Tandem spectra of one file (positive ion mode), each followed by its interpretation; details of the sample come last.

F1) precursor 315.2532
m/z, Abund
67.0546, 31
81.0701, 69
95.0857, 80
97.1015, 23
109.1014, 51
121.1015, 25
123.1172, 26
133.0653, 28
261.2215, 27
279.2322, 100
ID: C18H35O4+; most likely C18H34O4 as [M+H]+. No structure assigned. Eluted at 277 s.
Assigned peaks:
- 279.2322 = C18H31O2+ (2 H2O lost)
- 261.2215 = C18H29O+ (3 H2O lost)
- 133.0653 = C9H9O+ (C9H26O3 lost)
- 123.1172 = C9H15+ (C9H20O4 lost)
- 121.1015 = C9H13+ (C9H22O4 lost)
- 109.1014 = C8H13+
- 97.1015 = C7H13+
- 95.0857 = C7H11+
- 81.0701 = C6H9+
- 67.0546 = C5H7+
Possible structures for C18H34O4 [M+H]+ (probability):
- 18-hydroxy-(9,10)-epoxy-octadecanoate, O=C(O)CCCCCCCC1OC1CCCCCCCCO (0.10)
- other (0.90)

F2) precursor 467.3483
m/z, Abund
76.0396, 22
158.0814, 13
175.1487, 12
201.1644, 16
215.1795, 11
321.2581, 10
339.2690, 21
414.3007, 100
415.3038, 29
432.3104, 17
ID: Level 3: C26H43NO5 | [M+NH4]+ | Glycoursodeoxycholic acid or isomer | CC(CCC(=O)NCC(=O)O)C1CCC2C3C(O)CC4CC(O)CCC4(C)C3CCC12C. Eluted at 261 s.
Assigned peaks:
- 414.3007 = C26H40NO3+ (2 H2O + NH3 lost)
- 339.2690 = C24H35O+ (C2H12N2O4 lost)
- 321.2581 = C24H33+ (C2H14N2O5 lost)
- 215.1795 = C16H23+
- 201.1644 = C15H21+
- 175.1487 = C13H19+
- 158.0814 = C7H12NO3+
- 76.0396 = C2H6NO2+

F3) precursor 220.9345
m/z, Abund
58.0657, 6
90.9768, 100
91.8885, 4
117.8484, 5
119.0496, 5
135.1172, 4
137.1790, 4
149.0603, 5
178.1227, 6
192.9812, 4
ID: No confident match or formula. Eluted at 306 s.

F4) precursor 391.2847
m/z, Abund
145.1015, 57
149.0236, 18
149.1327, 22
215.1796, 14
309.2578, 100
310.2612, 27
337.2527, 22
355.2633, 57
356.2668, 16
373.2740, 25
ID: [M+H]+ of 12-Ketolithocholic acid (C24H38O4); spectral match. CC(CCC(=O)O)C1CCC2C3CCC4CC(O)CCC4(C)C3CC(=O)C12C A positional isomer or stereoisomer could give the same spectrum. Eluted at 278 s.
Assigned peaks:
- 373.2740 = C24H37O3+ (H2O lost)
- 355.2633 = C24H35O2+ (2 H2O lost)
- 337.2527 = C24H33O+ (3 H2O lost)
- 309.2578 = C23H33+ (CH6O4 lost)
- 215.1796 = C16H23+ (C8H16O4 lost)
- 149.1327 = C11H17+
- 145.1015 = C11H13+

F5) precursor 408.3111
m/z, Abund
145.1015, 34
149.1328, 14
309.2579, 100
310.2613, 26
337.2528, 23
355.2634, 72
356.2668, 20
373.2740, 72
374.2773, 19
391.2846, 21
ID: Formula C24H38O4, ion [M+NH4]+. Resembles 12-Ketolithocholic acid (C12CCC(C(C)CCC(=O)O)C1(C)C(=O)CC1C2CCC2CC(O)CCC21C) but not peak for peak; possibly an isomer. Eluted at 281 s.
Assigned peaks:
- 391.2846 = C24H39O4+ (NH3 lost)
- 373.2740 = C24H37O3+ (H2O + NH3 lost)
- 355.2634 = C24H35O2+ (2 H2O + NH3 lost)
- 337.2528 = C24H33O+ (H9NO3 lost)
- 309.2579 = C23H33+ (CH9NO4 lost)
- 149.1328 = C11H17+
- 145.1015 = C11H13+

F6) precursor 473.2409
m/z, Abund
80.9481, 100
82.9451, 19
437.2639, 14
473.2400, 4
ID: No annotation. Eluted at 295 s.

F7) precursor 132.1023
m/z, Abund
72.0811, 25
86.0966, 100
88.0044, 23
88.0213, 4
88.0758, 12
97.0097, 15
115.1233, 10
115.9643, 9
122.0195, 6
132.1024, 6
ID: C6H14NO2+; most likely C6H13NO2 as [M+H]+. No structure assigned. Eluted at 291 s.
Assigned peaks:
- 132.1024 = precursor
- 88.0758 = C4H10NO+ (C2H4O lost)
- 86.0966 = C5H12N+ (CH2O2 lost)
- 72.0811 = C4H10N+ (C2H4O2 lost)
Possible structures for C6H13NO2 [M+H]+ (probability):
- Leucine, CC(C)CC(N)C(=O)O (0.13)
- Isoleucine, CCC(C)C(N)C(=O)O (0.06)
- Norleucine, CCCCC(N)C(=O)O (0.04)
- other (0.77)

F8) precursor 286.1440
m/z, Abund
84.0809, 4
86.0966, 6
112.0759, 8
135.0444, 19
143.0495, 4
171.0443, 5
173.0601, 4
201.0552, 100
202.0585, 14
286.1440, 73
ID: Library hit: Piperine; C17H19NO3; [M+H]+; O=C(C=CC=Cc1ccc2c(c1)OCO2)N1CCCCC1. No standard was run, so an isomer is possible. Eluted at 276 s.
Assigned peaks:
- 286.1440 = precursor
- 201.0552 = C12H9O3+ (*C(=O)C=CC=Cc1ccc2c(c1)OCO2)
- 173.0601 = C11H9O2+ (*C=CC=Cc1ccc2c(c1)OCO2)
- 171.0443 = C11H7O2+ (C6H13NO lost)
- 143.0495 = C10H7O+ (C7H13NO2 lost)
- 135.0444 = C8H7O2+ (C9H13NO lost)
- 112.0759 = C6H10NO+ (*C(=O)N1CCCCC1)
- 86.0966 = C5H12N+ (*N1CCCCC1)
- 84.0809 = C5H10N+ tetrahydropyridinium (piperidine type)

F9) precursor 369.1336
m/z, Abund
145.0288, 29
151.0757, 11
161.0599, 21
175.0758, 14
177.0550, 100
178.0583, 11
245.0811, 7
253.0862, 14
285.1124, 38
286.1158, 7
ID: [M+H]+, C21H20O6, COc1cc(C=CC(=O)CC(=O)C=Cc2ccc(O)c(OC)c2)ccc1O, curcumin [level 2] Alternative with the same formula: COc1cc(C=CC(=O)C=C(O)C=Cc2ccc(O)c(OC)c2)ccc1O. Eluted at 279 s.
Assigned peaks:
- 285.1124 = C17H17O4+ (C4H4O2 lost)
- 253.0862 = C16H13O3+ (C5H8O3 lost)
- 245.0811 = C14H13O4+ (C7H8O2 lost)
- 177.0550 = C10H9O3+ (C11H12O3 lost)
- 175.0758 = C11H11O2+ (C10H10O4 lost)
- 161.0599 = C10H9O2+
- 151.0757 = C9H11O2+
- 145.0288 = C9H5O2+

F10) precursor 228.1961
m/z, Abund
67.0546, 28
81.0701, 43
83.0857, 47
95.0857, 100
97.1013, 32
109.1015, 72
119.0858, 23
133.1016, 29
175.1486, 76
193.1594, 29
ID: The ion is C13H26NO2+. Eluted at 252 s.
Assigned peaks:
- 193.1594 = C13H21O+ (H2O + NH3 lost)
- 175.1486 = C13H19+ (2 H2O + NH3 lost)
- 133.1016 = C10H13+ (C3H13NO2 lost)
- 119.0858 = C9H11+ (C4H15NO2 lost)
- 109.1015 = C8H13+ (C5H13NO2 lost)
- 97.1013 = C7H13+ (C6H13NO2 lost)
- 95.0857 = C7H11+ (C6H15NO2 lost)
- 83.0857 = C6H11+ (C7H15NO2 lost)
- 81.0701 = C6H9+ (C7H17NO2 lost)
- 67.0546 = C5H7+ (C8H19NO2 lost)

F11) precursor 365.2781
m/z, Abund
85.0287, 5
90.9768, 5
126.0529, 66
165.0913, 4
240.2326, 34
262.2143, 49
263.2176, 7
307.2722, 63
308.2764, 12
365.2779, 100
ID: [M+Na]+ of C19H38N2O3: Lauramidopropyl betaine, CCCCCCCCCCCC(=O)NCCC[N+](C)(C)CC(=O)[O-], or an isomer much like it. Eluted at 253 s.
Assigned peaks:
- 365.2779 = precursor
- 307.2722 = C17H36N2NaO+ (C2H2O2 lost)
- 262.2143 = C15H29NNaO+ (C4H9NO2 lost)
- 240.2326 = C15H30NO+ (C4H8NNaO2 lost)
- 165.0913 = C10H13O2+
- 126.0529 = C4H9NNaO2+
- 85.0287 = C4H5O2+
Possible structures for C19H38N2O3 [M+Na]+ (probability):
- Lauramidopropyl betaine, CCCCCCCCCCCC(=O)NCCC[N+](C)(C)CC(=O)[O-] (0.92)
- other (0.08)

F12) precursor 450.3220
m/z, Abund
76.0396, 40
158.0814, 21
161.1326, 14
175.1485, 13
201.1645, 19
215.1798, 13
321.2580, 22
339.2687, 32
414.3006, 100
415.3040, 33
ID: Neutral formula C26H43NO5 ([M+H]+); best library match Glycoursodeoxycholic acid, SMILES CC(CCC(=O)NCC(=O)O)C1CCC2C3C(O)CC4CC(O)CCC4(C)C3CCC12C. A positional isomer or stereoisomer could give the same spectrum. Eluted at 260 s.
Assigned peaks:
- 414.3006 = C26H40NO3+ (2 H2O lost)
- 339.2687 = C24H35O+ (C2H9NO4 lost)
- 321.2580 = C24H33+ (C2H11NO5 lost)
- 215.1798 = C16H23+
- 201.1645 = C15H21+
- 175.1485 = C13H19+
- 161.1326 = C12H17+
- 158.0814 = C7H12NO3+ (*C(C)CCC(=O)NCC(=O)O)
- 76.0396 = C2H6NO2+

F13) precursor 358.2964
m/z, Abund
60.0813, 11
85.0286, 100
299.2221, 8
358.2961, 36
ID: CAR 13:0, C20H39NO4, [M+H]+; acylcarnitine by its class-specific fragments. The spectrum gives chain length, not branching or attachment site. Eluted at 275 s.
Assigned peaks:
- 358.2961 = precursor
- 299.2221 = C17H31O4+ (C3H9N lost)
- 85.0286 = C4H5O2+
- 60.0813 = C3H10N+

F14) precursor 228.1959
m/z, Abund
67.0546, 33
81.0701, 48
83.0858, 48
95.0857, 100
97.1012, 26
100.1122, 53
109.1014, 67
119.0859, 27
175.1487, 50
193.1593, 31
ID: The ion is C13H26NO2+. Eluted at 295 s.
Assigned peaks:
- 193.1593 = C13H21O+ (H2O + NH3 lost)
- 175.1487 = C13H19+ (2 H2O + NH3 lost)
- 119.0859 = C9H11+ (C4H15NO2 lost)
- 109.1014 = C8H13+ (C5H13NO2 lost)
- 100.1122 = C6H14N+ (C7H12O2 lost)
- 97.1012 = C7H13+ (C6H13NO2 lost)
- 95.0857 = C7H11+ (C6H15NO2 lost)
- 83.0858 = C6H11+ (C7H15NO2 lost)
- 81.0701 = C6H9+ (C7H17NO2 lost)
- 67.0546 = C5H7+ (C8H19NO2 lost)

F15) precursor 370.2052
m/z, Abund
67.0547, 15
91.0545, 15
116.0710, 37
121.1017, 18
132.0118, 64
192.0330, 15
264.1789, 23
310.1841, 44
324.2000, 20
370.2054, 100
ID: C19H32NO4S+; most likely C19H31NO4S as [M+H]+. No structure assigned. Eluted at 257 s.
Assigned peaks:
- 370.2054 = precursor
- 324.2000 = C18H30NO2S+ (CH2O2 lost)
- 310.1841 = C17H28NO2S+ (C2H4O2 lost)
- 264.1789 = C16H26NS+ (C3H6O4 lost)
- 192.0330 = C6H10NO4S+ (C13H22 lost)
- 132.0118 = C4H6NO2S+
- 121.1017 = C9H13+
- 116.0710 = C5H10NO2+
- 91.0545 = C7H7+
- 67.0547 = C5H7+

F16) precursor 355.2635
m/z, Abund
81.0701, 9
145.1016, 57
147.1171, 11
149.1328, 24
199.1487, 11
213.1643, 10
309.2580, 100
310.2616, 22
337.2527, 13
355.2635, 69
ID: The ion is C24H35O2+. Class: Steroids and steroid derivatives. Possibly formed in the source. Eluted at 280 s.
Assigned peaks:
- 355.2635 = precursor
- 337.2527 = C24H33O+ (H2O lost)
- 309.2580 = C23H33+ (CH2O2 lost)
- 213.1643 = C16H21+ (C8H14O2 lost)
- 199.1487 = C15H19+ (C9H16O2 lost)
- 149.1328 = C11H17+
- 147.1171 = C11H15+
- 145.1016 = C11H13+
- 81.0701 = C6H9+

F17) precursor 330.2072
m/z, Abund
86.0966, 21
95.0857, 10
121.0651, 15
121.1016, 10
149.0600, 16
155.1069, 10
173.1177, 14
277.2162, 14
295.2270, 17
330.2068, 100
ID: The ion is C20H28NO3+. Eluted at 270 s.
Assigned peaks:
- 330.2068 = precursor
- 173.1177 = C9H17O3+ (C11H11N lost)
- 155.1069 = C9H15O2+ (C11H13NO lost)
- 149.0600 = C9H9O2+ (C11H19NO lost)
- 121.1016 = C9H13+
- 121.0651 = C8H9O+
- 95.0857 = C7H11+
- 86.0966 = C5H12N+

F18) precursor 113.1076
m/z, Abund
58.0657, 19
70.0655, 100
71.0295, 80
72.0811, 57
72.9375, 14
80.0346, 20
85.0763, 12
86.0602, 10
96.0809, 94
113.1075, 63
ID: The ion is C6H13N2+. Eluted at 262 s.
Assigned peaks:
- 113.1075 = precursor
- 96.0809 = C6H10N+ (NH3 lost)
- 85.0763 = C4H9N2+ (C2H4 lost)
- 72.0811 = C4H10N+ (C2H3N lost)
- 70.0655 = C4H8N+ (C2H5N lost)
- 58.0657 = C3H8N+ (C3H5N lost)

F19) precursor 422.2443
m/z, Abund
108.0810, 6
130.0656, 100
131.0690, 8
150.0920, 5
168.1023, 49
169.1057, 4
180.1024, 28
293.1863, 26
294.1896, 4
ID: C25H32N3O3+; most likely C25H31N3O3 as [M+H]+. No structure assigned. Eluted at 254 s.
Assigned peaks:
- 293.1863 = C16H25N2O3+ (C9H7N lost)
- 180.1024 = C10H14NO2+
- 168.1023 = C9H14NO2+
- 150.0920 = C9H12NO+
- 130.0656 = C9H8N+
- 108.0810 = C7H10N+

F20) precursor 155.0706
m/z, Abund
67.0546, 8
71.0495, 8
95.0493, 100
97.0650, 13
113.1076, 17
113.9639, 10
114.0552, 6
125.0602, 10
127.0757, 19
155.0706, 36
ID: The ion is C8H11O3+. Eluted at 270 s.
Assigned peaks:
- 155.0706 = precursor
- 127.0757 = C7H11O2+ (CO lost)
- 125.0602 = C7H9O2+ (CH2O lost)
- 97.0650 = C6H9O+ (C2H2O2 lost)
- 95.0493 = C6H7O+ (C2H4O2 lost)
- 71.0495 = C4H7O+ (C4H4O2 lost)
- 67.0546 = C5H7+ (C3H4O3 lost)

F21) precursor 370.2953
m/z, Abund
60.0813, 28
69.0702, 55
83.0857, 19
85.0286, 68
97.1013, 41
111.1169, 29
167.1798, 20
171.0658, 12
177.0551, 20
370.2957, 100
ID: [M+H]+ of CAR 14:1, C21H39NO4 (rule-based lipid annotation). Double-bond position and branching are not determined. Eluted at 273 s.
Assigned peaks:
- 370.2957 = precursor
- 171.0658 = C8H11O4+ (C13H29N lost)
- 167.1798 = C12H23+
- 111.1169 = C8H15+
- 97.1013 = C7H13+
- 85.0286 = C4H5O2+
- 83.0857 = C6H11+
- 69.0702 = C5H9+
- 60.0813 = C3H10N+

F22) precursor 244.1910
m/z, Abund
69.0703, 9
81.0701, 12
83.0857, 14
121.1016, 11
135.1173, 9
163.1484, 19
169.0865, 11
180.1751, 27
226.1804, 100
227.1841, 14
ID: C13H26NO3+; most likely C13H25NO3 as [M+H]+. No structure assigned. Eluted at 294 s.
Assigned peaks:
- 226.1804 = C13H24NO2+ (H2O lost)
- 180.1751 = C12H22N+ (CH2O2 + H2O lost)
- 163.1484 = C12H19+ (CH7NO3 lost)
- 135.1173 = C10H15+ (C3H11NO3 lost)
- 121.1016 = C9H13+ (C4H13NO3 lost)
- 83.0857 = C6H11+ (C7H15NO3 lost)
- 81.0701 = C6H9+ (C7H17NO3 lost)
- 69.0703 = C5H9+ (C8H17NO3 lost)
Possible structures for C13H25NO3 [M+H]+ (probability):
- 13-amino-13-oxotridecanoic acid, NC(=O)CCCCCCCCCCCC(=O)O (in silico) (0.21)
- other (0.79)

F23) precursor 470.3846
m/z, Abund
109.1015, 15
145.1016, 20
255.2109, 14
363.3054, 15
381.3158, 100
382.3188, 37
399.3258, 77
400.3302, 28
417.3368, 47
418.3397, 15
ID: C27H52NO5+; most likely C27H48O5 as [M+NH4]+. No structure assigned. Class: Steroids and steroid derivatives. Eluted at 261 s.
Assigned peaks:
- 417.3368 = C27H45O3+ (2 H2O + NH3 lost)
- 399.3258 = C27H43O2+ (H9NO3 lost)
- 381.3158 = C27H41O+ (H11NO4 lost)
- 255.2109 = C19H27+
- 145.1016 = C11H13+
- 109.1015 = C8H13+
Possible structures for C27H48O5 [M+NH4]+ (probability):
- 5beta-Bufol, CC(CCCC(C)(O)CO)C1CCC2C3C(O)CC4CC(O)CCC4(C)C3CC(O)C12C (0.14)
- 5b-Cholestane-3a,7a,12a,24,25-pentol, CC(CCC(O)C(C)(C)O)C1CCC2C3C(O)CC4CC(O)CCC4(C)C3CC(O)C12C (0.08)
- 5b-Cholestane-3a,7a,12a,23R,25-pentol, CC(CC(O)CC(C)(C)O)C1CCC2C3C(O)CC4CC(O)CCC4(C)C3CC(O)C12C (0.05)
- 5beta-cholestane-3alpha,7alpha,12alpha,24,26-pentol, CC(CO)C(O)CCC(C)C1CCC2C3C(O)CC4CC(O)CCC4(C)C3CC(O)C12C (0.04)
- other (0.69)

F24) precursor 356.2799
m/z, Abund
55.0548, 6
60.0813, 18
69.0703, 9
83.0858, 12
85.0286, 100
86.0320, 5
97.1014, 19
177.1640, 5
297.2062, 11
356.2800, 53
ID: acylcarnitine; CAR 13:1; C20H37NO4; [M+H]+. Double-bond position and branching are not determined. Eluted at 266 s.
Assigned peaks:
- 356.2800 = precursor
- 297.2062 = C17H29O4+ (C3H9N lost)
- 177.1640 = C13H21+ (C7H17NO4 lost)
- 97.1014 = C7H13+
- 85.0286 = C4H5O2+
- 83.0858 = C6H11+
- 69.0703 = C5H9+
- 60.0813 = C3H10N+
- 55.0548 = C4H7+

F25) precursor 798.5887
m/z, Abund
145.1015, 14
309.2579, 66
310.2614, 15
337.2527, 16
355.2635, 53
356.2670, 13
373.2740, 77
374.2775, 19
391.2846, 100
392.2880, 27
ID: The ion is C48H80NO8+. Another ion of the same compound would help confirm this. Eluted at 281 s.
Assigned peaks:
- 391.2846 = C24H39O4+
- 373.2740 = C24H37O3+
- 355.2635 = C24H35O2+
- 337.2527 = C24H33O+
- 309.2579 = C23H33+
- 145.1015 = C11H13+

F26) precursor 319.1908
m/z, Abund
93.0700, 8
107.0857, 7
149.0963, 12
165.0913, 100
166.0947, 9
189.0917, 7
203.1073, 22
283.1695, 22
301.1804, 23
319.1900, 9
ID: The ion is C19H27O4+. Eluted at 258 s.
Assigned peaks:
- 319.1900 = precursor
- 301.1804 = C19H25O3+ (H2O lost)
- 283.1695 = C19H23O2+ (2 H2O lost)
- 203.1073 = C13H15O2+ (C6H12O2 lost)
- 189.0917 = C12H13O2+ (C7H14O2 lost)
- 165.0913 = C10H13O2+ (C9H14O2 lost)
- 149.0963 = C10H13O+ (C9H14O3 lost)
- 107.0857 = C8H11+
- 93.0700 = C7H9+

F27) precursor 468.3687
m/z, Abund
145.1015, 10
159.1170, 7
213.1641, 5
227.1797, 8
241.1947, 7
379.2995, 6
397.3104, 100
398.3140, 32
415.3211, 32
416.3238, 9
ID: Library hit: trihydroxycholestanoic acid; C27H46O5; [M+NH4]+; CC(CCCC(C)C1CCC2C3C(O)CC4CC(O)CCC4(C)C3CC(O)C12C)C(=O)O. Stereochemistry is not determined. Eluted at 300 s.
Assigned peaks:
- 415.3211 = C27H43O3+ (2 H2O + NH3 lost)
- 397.3104 = C27H41O2+ (H9NO3 lost)
- 379.2995 = C27H39O+ (H11NO4 lost)
- 241.1947 = C18H25+
- 227.1797 = C17H23+
- 213.1641 = C16H21+
- 159.1170 = C12H15+
- 145.1015 = C11H13+

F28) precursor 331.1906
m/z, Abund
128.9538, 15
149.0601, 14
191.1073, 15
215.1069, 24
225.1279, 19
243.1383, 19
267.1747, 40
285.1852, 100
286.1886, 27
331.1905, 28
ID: Level 3: C20H26O4 | [M+H]+ | carnosol or isomer | c1(C(C)C)cc2c(c(O)c1O)C13CCCC(C)(C)C1CC2OC3=O. Eluted at 306 s.
Assigned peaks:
- 331.1905 = precursor
- 285.1852 = C19H25O2+ (CH2O2 lost)
- 267.1747 = C19H23O+ (CH2O2 + H2O lost)
- 243.1383 = C16H19O2+ (C4H8O2 lost)
- 225.1279 = C16H17O+ (C4H10O3 lost)
- 215.1069 = C14H15O2+ (C6H12O2 lost)
- 191.1073 = C12H15O2+ (C8H12O2 lost)

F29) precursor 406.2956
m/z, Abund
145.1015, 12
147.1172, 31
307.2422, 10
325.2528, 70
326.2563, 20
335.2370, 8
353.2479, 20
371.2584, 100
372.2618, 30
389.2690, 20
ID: C24H40NO4+; most likely C24H36O4 as [M+NH4]+. No structure assigned. Eluted at 285 s.
Assigned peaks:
- 389.2690 = C24H37O4+ (NH3 lost)
- 371.2584 = C24H35O3+ (H2O + NH3 lost)
- 353.2479 = C24H33O2+ (2 H2O + NH3 lost)
- 335.2370 = C24H31O+ (H9NO3 lost)
- 325.2528 = C23H33O+ (CH7NO3 lost)
- 307.2422 = C23H31+ (CH9NO4 lost)
- 147.1172 = C11H15+
- 145.1015 = C11H13+
Possible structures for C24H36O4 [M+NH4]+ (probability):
- 3,12-Diketocholanic acid, CC(CCC(=O)O)C1CCC2C3CCC4CC(=O)CCC4(C)C3CC(=O)C12C (0.45)
- 3,7-Diketocholanic acid, CC(CCC(=O)O)C1CCC2C3C(=O)CC4CC(=O)CCC4(C)C3CCC12C (0.07)
- other (0.48)

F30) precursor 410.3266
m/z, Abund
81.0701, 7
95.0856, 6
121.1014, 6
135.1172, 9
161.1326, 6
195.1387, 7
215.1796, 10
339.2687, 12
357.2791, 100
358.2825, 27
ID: Putatively Deoxycholic acid (C24H40O4, [M+NH4]+): CC(CCC(=O)O)C1CCC2C3CCC4CC(O)CCC4(C)C3CC(O)C12C Ambiguous: ChenoDeoxyCholic acid (CC(CCC(=O)O)C1CCC2C3C(O)CC4CC(O)CCC4(C)C3CCC12C) fits too. Eluted at 296 s.
Assigned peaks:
- 357.2791 = C24H37O2+ (2 H2O + NH3 lost)
- 339.2687 = C24H35O+ (H9NO3 lost)
- 215.1796 = C16H23+ (C8H21NO4 lost)
- 195.1387 = C12H19O2+
- 161.1326 = C12H17+
- 135.1172 = C10H15+
- 121.1014 = C9H13+
- 95.0856 = C7H11+
- 81.0701 = C6H9+

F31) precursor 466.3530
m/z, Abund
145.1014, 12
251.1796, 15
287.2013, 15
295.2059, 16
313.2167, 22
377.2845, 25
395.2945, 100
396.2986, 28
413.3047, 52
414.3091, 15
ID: C27H48NO5+; most likely C27H44O5 as [M+NH4]+. No structure assigned. Eluted at 285 s.
Assigned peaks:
- 413.3047 = C27H41O3+ (2 H2O + NH3 lost)
- 395.2945 = C27H39O2+ (H9NO3 lost)
- 377.2845 = C27H37O+ (H11NO4 lost)
- 251.1796 = C19H23+
- 145.1014 = C11H13+
Possible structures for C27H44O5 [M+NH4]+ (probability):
- 3alpha,12alpha-Dihydroxy-7-oxo-5beta-cholestan-26-oic acid, CC(CCCC(C)C1CCC2C3C(=O)CC4CC(O)CCC4(C)C3CC(O)C12C)C(=O)O (0.15)
- CC1(C)CCC(C(C)(O)C2CCC3(O)C4=CCC5CC(O)C(O)CC5(C)C4CCC23C)O1 (0.04)
- other (0.81)

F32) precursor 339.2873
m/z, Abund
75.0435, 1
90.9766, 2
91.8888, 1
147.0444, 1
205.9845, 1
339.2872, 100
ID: Not annotated. Eluted at 300 s.

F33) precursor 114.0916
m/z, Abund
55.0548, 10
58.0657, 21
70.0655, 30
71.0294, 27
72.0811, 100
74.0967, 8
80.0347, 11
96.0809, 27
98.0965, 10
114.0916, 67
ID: The ion is C6H12NO+. Eluted at 292 s.
Assigned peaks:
- 114.0916 = precursor
- 96.0809 = C6H10N+ (H2O lost)
- 72.0811 = C4H10N+ (C2H2O lost)
- 70.0655 = C4H8N+ (C2H4O lost)
- 58.0657 = C3H8N+ (C3H4O lost)
- 55.0548 = C4H7+ (C2H5NO lost)

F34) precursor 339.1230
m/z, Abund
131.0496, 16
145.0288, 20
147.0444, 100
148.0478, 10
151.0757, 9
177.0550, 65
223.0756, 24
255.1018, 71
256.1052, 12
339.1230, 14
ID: Putatively Demethoxycurcumin (C20H18O5, [M+H]+): O(C)c1cc(C=CC(=O)CC(=O)C=Cc2ccc(O)cc2)ccc1O. Eluted at 276 s.
Assigned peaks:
- 339.1230 = precursor
- 255.1018 = C16H15O3+ (C4H4O2 lost)
- 223.0756 = C15H11O2+ (C5H8O3 lost)
- 177.0550 = C10H9O3+ feruloyl acylium
- 151.0757 = C9H11O2+ (C11H8O3 lost)
- 147.0444 = C9H7O2+ coumaroyl acylium
- 145.0288 = C9H5O2+ (C11H14O3 lost)
- 131.0496 = C9H7O+

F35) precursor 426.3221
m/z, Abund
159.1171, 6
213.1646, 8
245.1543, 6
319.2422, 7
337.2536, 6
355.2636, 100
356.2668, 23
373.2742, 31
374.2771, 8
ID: [M+NH4]+, C24H40O5, CC(CCC(=O)O)C1CCC2C3C(O)CC4CC(O)CCC4(C)C3CC(O)C12C, cholic acid [level 2] Regioisomers cannot be ruled out by MS2. Eluted at 256 s.
Assigned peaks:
- 373.2742 = C24H37O3+ (2 H2O + NH3 lost)
- 355.2636 = C24H35O2+ (H9NO3 lost)
- 337.2536 = C24H33O+ (H11NO4 lost)
- 213.1646 = C16H21+
- 159.1171 = C12H15+

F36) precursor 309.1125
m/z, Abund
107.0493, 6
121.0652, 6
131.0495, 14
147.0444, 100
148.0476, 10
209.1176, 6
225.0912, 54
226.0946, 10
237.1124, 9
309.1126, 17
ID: C19H16O4, seen as [M+H]+. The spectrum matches Bisdemethoxycurcumin, C(=O)(C=Cc1ccc(O)cc1)CC(=O)C=Cc1ccc(O)cc1 (MSI level 2). The spectrum does not separate it from 5-hydroxy-1,7-bis(4-hydroxyphenyl)hepta-1,4,6-trien-3-one (O=C(C=Cc1ccc(O)cc1)C=C(O)C=Cc1ccc(O)cc1). Eluted at 274 s.
Assigned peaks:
- 309.1126 = precursor
- 225.0912 = C15H13O2+ (C4H4O2 lost)
- 147.0444 = C9H7O2+ (C10H10O2 lost)
- 131.0495 = C9H7O+ (C10H10O3 lost)
- 121.0652 = C8H9O+ (C11H8O3 lost)
- 107.0493 = C7H7O+

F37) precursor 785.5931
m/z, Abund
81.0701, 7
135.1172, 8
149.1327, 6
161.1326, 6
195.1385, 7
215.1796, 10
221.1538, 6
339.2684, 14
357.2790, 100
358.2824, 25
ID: The ion is C48H81O8+. Eluted at 296 s.
Assigned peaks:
- 357.2790 = C24H37O2+
- 339.2684 = C24H35O+
- 221.1538 = C14H21O2+
- 215.1796 = C16H23+
- 195.1385 = C12H19O2+
- 161.1326 = C12H17+
- 149.1327 = C11H17+
- 135.1172 = C10H15+
- 81.0701 = C6H9+
Possible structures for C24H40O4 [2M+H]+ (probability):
- Deoxycholic acid, CC(CCC(=O)O)C1CCC2C3CCC4CC(O)CCC4(C)C3CC(O)C12C (0.30)
- ChenoDeoxyCholic acid, CC(CCC(=O)O)C1CCC2C3C(O)CC4CC(O)CCC4(C)C3CCC12C (0.13)
- Hyodeoxycholic acid, CC(CCC(=O)O)C1CCC2C3CC(O)C4CC(O)CCC4(C)C3CCC12C (0.05)
- CC(CCC(=O)O)C1CCC2C3CCC4CC(O)CCC4(C)C3C(O)CC12C (0.04)
- 1beta,3alpha-Dihydroxy-5beta-cholan-24-oic Acid, CC(CCC(=O)O)C1CCC2C3CCC4CC(O)CC(O)C4(C)C3CCC12C (0.03)
- other (0.45)

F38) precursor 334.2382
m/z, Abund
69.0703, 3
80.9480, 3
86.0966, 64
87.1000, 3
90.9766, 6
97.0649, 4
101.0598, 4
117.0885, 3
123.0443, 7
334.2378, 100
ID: C20H32NO3+; most likely C20H31NO3 as [M+H]+. No structure assigned. Class: Piperidines. Eluted at 284 s.
Assigned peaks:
- 334.2378 = precursor
- 123.0443 = C7H7O2+
- 101.0598 = C5H9O2+
- 97.0649 = C6H9O+
- 86.0966 = C5H12N+
- 69.0703 = C5H9+
Possible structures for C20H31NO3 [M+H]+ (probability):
- O=C(CCCCCCCCc1ccc(O)c(O)c1)N1CCCCC1 (in silico) (0.22)
- other (0.78)

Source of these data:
Organism or sample type: Homo sapiens
MS platform: Q Exactive
Preparation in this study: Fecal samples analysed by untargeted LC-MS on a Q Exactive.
Material: feces
Clinical group: inflammatory bowel disease
Study: IBD Stool Samples Metabolomics
